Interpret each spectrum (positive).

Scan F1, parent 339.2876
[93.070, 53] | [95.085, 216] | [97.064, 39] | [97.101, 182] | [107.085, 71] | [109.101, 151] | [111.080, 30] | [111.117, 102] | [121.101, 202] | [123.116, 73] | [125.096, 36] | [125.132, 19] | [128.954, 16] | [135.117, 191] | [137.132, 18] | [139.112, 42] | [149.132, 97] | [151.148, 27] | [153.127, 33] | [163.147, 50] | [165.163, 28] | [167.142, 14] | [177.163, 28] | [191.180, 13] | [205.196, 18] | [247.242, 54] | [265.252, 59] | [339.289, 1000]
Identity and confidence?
Composition C21H39O3+; not identified further. tR 2582 s.

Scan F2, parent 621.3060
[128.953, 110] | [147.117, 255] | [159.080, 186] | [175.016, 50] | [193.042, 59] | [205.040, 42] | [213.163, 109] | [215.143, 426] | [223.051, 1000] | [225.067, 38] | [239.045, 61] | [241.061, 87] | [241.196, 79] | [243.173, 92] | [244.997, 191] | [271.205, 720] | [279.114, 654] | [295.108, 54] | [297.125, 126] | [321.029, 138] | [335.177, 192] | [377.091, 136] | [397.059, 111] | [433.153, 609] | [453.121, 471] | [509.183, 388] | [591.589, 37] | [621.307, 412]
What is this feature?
Ion C33H51O7P2+, likely [M+H]+ of C33H50O7P2; structure open. Likely class: Benzene and substituted derivatives. tR 2543 s.
Candidates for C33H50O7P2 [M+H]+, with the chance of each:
CC(C)(C)c1ccc(OP2OCC3(CO2)COP(=O)(Oc2ccc(C(C)(C)C)cc2C(C)(C)C)OC3)c(C(C)(C)C)c1 (30%)
CC(C)(C)c1ccc(OP2(=O)OCC3(CO2)COP(=O)(c2ccc(C(C)(C)C)cc2C(C)(C)C)OC3)c(C(C)(C)C)c1 (in silico) (4%)
none of these (66%)

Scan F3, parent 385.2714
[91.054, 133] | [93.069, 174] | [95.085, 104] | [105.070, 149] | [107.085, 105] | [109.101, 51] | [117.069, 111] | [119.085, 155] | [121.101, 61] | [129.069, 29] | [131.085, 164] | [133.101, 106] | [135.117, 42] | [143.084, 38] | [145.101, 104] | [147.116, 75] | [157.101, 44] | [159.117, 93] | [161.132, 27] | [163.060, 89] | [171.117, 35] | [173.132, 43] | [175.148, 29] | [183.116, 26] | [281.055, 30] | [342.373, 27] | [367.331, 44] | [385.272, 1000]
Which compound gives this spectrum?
Composition C25H37O3+; not identified further. tR 2544 s.

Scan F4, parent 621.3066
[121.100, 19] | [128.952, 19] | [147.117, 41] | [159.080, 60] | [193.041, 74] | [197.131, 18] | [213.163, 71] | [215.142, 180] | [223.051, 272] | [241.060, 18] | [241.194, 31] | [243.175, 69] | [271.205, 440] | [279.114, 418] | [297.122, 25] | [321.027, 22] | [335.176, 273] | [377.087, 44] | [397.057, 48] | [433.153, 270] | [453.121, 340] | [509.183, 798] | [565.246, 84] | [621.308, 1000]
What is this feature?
Ion C33H51O7P2+, likely [M+H]+ of C33H50O7P2; structure open. Likely class: Benzene and substituted derivatives. tR 2480 s.
Candidates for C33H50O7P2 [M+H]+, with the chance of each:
CC(C)(C)c1ccc(OP2OCC3(CO2)COP(=O)(Oc2ccc(C(C)(C)C)cc2C(C)(C)C)OC3)c(C(C)(C)C)c1 (30%)
CC(C)(C)c1ccc(OP2(=O)OCC3(CO2)COP(=O)(c2ccc(C(C)(C)C)cc2C(C)(C)C)OC3)c(C(C)(C)C)c1 (in silico) (4%)
none of these (66%)

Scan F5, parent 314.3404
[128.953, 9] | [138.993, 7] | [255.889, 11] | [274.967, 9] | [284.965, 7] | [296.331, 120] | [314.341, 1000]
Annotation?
Composition C20H44NO+; not identified further. tR 2622 s.
Candidates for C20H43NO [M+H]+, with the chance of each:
Paecilaminol, CCC(C)CC(C)CCCCCCCCCCC(O)C(C)N (11%)
none of these (89%)

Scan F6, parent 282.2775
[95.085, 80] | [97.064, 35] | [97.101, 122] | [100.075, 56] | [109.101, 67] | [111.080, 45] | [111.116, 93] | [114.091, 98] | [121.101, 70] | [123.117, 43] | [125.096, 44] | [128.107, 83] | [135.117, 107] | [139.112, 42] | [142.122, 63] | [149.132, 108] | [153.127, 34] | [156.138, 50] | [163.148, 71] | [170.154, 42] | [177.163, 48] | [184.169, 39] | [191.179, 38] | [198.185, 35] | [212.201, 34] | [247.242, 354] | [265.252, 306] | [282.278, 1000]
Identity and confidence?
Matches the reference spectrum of FA 18:1 amide: C18H35NO, ion [M+H]+. Double-bond position and branching are not determined. tR 2711 s.

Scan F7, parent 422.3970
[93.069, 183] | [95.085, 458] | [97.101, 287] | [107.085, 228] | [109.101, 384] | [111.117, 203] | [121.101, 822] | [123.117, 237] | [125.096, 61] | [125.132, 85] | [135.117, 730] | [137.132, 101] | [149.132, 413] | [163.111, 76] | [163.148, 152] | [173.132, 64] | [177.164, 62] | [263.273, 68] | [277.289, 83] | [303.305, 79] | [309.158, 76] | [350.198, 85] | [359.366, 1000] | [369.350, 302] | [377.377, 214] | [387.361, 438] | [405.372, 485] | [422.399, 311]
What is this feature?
Ion formula probably C27H52NO2+. tR 2504 s.

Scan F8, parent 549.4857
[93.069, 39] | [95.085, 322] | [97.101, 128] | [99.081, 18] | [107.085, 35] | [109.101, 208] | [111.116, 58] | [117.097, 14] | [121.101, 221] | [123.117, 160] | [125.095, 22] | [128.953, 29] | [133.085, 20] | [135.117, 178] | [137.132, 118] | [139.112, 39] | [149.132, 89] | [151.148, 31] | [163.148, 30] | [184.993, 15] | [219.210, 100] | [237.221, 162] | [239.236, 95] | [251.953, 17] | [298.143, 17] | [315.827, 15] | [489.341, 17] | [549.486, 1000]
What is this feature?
Ion C35H65O4+, likely [M+H-H2O]+ of C35H66O5; structure open. tR 2634 s.

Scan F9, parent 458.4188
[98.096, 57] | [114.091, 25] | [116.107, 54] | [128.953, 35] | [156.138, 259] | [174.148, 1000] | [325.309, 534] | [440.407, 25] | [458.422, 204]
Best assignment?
Ion C27H56NO4+, likely [M+H]+ of C27H55NO4; structure open. tR 2534 s.
Candidates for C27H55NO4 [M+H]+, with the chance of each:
CCCCCCCCCCCCCCCCCC(=O)OC(C)CN(CC(C)O)CC(C)O (in silico) (10%)
none of these (90%)

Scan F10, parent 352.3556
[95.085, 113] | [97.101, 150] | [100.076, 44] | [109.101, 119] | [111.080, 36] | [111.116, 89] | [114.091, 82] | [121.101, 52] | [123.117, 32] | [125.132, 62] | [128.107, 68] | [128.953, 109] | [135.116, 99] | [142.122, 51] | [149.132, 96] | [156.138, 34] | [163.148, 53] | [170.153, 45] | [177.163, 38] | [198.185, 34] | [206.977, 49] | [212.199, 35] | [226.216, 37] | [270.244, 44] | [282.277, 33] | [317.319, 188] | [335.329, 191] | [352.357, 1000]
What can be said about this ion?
Ion C23H46NO+, likely [M+H]+ of C23H45NO; structure open. tR 2569 s.

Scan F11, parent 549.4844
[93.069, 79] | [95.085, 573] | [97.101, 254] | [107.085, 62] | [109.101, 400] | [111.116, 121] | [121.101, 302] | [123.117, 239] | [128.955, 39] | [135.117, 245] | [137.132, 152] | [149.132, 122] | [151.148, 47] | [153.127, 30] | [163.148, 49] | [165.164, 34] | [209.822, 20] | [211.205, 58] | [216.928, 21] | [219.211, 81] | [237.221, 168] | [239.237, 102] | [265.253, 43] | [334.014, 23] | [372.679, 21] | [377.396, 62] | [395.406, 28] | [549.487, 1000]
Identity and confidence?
Composition C35H65O4+; not identified further. tR 2576 s.

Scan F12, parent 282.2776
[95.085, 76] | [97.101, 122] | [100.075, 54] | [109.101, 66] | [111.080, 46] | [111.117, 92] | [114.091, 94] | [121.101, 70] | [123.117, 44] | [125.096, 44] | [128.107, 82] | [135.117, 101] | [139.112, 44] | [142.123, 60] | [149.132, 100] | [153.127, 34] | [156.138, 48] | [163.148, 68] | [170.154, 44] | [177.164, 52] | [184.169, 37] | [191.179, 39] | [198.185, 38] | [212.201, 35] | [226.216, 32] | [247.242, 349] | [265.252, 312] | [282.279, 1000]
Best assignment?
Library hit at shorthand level: FA 18:1 amide | C18H35NO | [M+H]+. The chain is known only by its carbons and double bonds. tR 2537 s.

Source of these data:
Organism or sample type: Homo sapiens
Instrument: LTQ Orbitrap Velos
Material: Calu-3 2B4 cells
Method: lipidomics, positive mode
Time: 3 hours
Treatment: MERS-CoV delta16 mutant infection
Title: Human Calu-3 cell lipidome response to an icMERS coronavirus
